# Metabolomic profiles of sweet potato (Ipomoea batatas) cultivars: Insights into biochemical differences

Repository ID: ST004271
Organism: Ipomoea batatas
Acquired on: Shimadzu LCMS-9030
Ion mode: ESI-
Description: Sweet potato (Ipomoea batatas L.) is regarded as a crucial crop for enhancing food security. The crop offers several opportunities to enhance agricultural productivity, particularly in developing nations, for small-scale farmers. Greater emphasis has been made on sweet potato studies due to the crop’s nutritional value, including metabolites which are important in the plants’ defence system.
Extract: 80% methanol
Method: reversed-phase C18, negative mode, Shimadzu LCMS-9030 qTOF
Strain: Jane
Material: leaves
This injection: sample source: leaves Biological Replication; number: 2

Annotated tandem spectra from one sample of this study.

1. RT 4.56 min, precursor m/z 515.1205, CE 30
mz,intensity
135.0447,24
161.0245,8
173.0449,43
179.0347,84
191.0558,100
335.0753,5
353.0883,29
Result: Composition C25H23O12-; not identified further. Likely class: Organooxygen compounds. Estimated probability 1.00.
Assigned peaks: 353.0883 C16H17O9- (C9H6O3 lost); 335.0753 C16H15O8- (C9H8O4 lost); 191.0558 C7H11O6-; 179.0347 C9H7O4-; 173.0449 C7H9O5-; 161.0245 C9H5O3-; 135.0447 C8H7O2-

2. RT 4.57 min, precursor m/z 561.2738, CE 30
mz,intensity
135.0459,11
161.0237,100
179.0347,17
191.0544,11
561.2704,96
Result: Ion C30H41O10-, likely [M-H]- of C30H42O10; structure open. Likely class: Prenol lipids. Estimated probability 0.92.
Assigned peaks: 561.2704 C30H41O10- precursor; 179.0347 C9H7O4-; 161.0237 C9H5O3-; 135.0459 C8H7O2-

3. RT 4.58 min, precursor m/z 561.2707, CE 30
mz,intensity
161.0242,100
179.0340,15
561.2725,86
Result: Composition C30H41O10-; not identified further. Estimated probability 0.92.
Assigned peaks: 561.2725 C30H41O10- precursor; 179.0340 C9H7O4-; 161.0242 C9H5O3-

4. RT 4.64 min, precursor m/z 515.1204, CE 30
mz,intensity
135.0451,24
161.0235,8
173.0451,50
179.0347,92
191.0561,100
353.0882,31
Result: Composition C25H23O12-; not identified further. Likely class: Organooxygen compounds. Estimated probability 1.00.
Assigned peaks: 353.0882 C16H17O9- (C9H6O3 lost); 191.0561 C7H11O6-; 179.0347 C9H7O4-; 173.0451 C7H9O5-; 161.0235 C9H5O3-; 135.0451 C8H7O2-

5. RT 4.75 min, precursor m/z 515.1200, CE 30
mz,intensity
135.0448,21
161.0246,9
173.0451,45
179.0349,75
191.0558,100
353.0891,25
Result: Neutral formula C25H24O12 ([M-H]-); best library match 3,4-di-O-caffeoylquinic acid, SMILES O=C(C=Cc1ccc(O)c(O)c1)OC1CC(O)(C(=O)O)CC(O)C1OC(=O)C=Cc1ccc(O)c(O)c1. Alternative with the same formula: Isochlorogenic acid A (O=C(C=Cc1ccc(O)c(O)c1)OC1CC(O)(C(=O)O)CC(OC(=O)C=Cc2ccc(O)c(O)c2)C1O).
Assigned peaks: 191.0558 C7H11O6-; 179.0349 C9H7O4-; 173.0451 C7H9O5-; 161.0246 C9H5O3-; 135.0448 C8H7O2-

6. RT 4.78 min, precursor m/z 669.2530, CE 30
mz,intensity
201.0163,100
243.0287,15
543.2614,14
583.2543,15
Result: Ion C33H42NaO13-, likely [M+Na-2H]- of C33H44O13; structure open. Another ion of the same compound would help confirm this. Estimated probability 0.90.
Assigned peaks: 543.2614 C30H39O9- (C3H3NaO4 lost); 243.0287 C13H7O5-; 201.0163 C9H6NaO4-

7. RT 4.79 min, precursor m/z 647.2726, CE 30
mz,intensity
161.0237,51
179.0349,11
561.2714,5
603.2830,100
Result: Ion C33H43O13-, likely [M-H]- of C33H44O13; structure open. Estimated probability 0.97.
Assigned peaks: 603.2830 C32H43O11- (CO2 lost); 561.2714 C30H41O10- (C3H2O3 lost); 179.0349 C9H7O4-; 161.0237 C9H5O3-

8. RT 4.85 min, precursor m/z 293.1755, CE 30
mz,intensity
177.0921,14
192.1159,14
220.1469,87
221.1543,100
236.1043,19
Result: Composition C17H25O4-; not identified further. Likely class: Prenol lipids. Estimated probability 0.99.
Assigned peaks: 236.1043 C13H16O4-•; 221.1543 C14H21O2- (C3H4O2 lost); 220.1469 C14H20O2-•; 192.1159 C12H16O2-•; 177.0921 C11H13O2- (C6H12O2 lost)

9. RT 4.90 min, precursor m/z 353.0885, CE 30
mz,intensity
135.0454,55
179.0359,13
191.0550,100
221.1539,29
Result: Composition C16H17O9-; not identified further. Likely class: Cinnamic acids and derivatives. Estimated probability 1.00.
Assigned peaks: 191.0550 C7H11O6- (C9H6O3 lost); 135.0454 C8H7O2-

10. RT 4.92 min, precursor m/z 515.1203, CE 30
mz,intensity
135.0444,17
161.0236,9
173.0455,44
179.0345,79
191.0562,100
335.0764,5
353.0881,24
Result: [M-H]- of 3,4-di-O-caffeoylquinic acid (C25H24O12); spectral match. O=C(C=Cc1ccc(O)c(O)c1)OC1CC(O)(C(=O)O)CC(O)C1OC(=O)C=Cc1ccc(O)c(O)c1 Could also be Isochlorogenic acid A (O=C(C=Cc1ccc(O)c(O)c1)OC1CC(O)(C(=O)O)CC(OC(=O)C=Cc2ccc(O)c(O)c2)C1O). (Organooxygen compounds).
Assigned peaks: 353.0881 C16H17O9- (C9H6O3 lost); 335.0764 C16H15O8- (C9H8O4 lost); 191.0562 C7H11O6-; 179.0345 C9H7O4-; 173.0455 C7H9O5-; 161.0236 C9H5O3-; 135.0444 C8H7O2-

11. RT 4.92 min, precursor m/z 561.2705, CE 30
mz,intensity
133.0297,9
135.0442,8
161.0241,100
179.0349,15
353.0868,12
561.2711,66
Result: Ion C30H41O10-, likely [M-H]- of C30H42O10; structure open. Likely class: Prenol lipids. Estimated probability 0.92.
Assigned peaks: 561.2711 C30H41O10- precursor; 353.0868 C16H17O9-; 179.0349 C9H7O4-; 161.0241 C9H5O3-; 135.0442 C8H7O2-; 133.0297 C8H5O2-

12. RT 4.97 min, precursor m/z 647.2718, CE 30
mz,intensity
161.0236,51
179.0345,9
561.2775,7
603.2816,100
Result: Ion C33H43O13-, likely [M-H]- of C33H44O13; structure open. Estimated probability 0.97.
Assigned peaks: 603.2816 C32H43O11- (CO2 lost); 179.0345 C9H7O4-; 161.0236 C9H5O3-
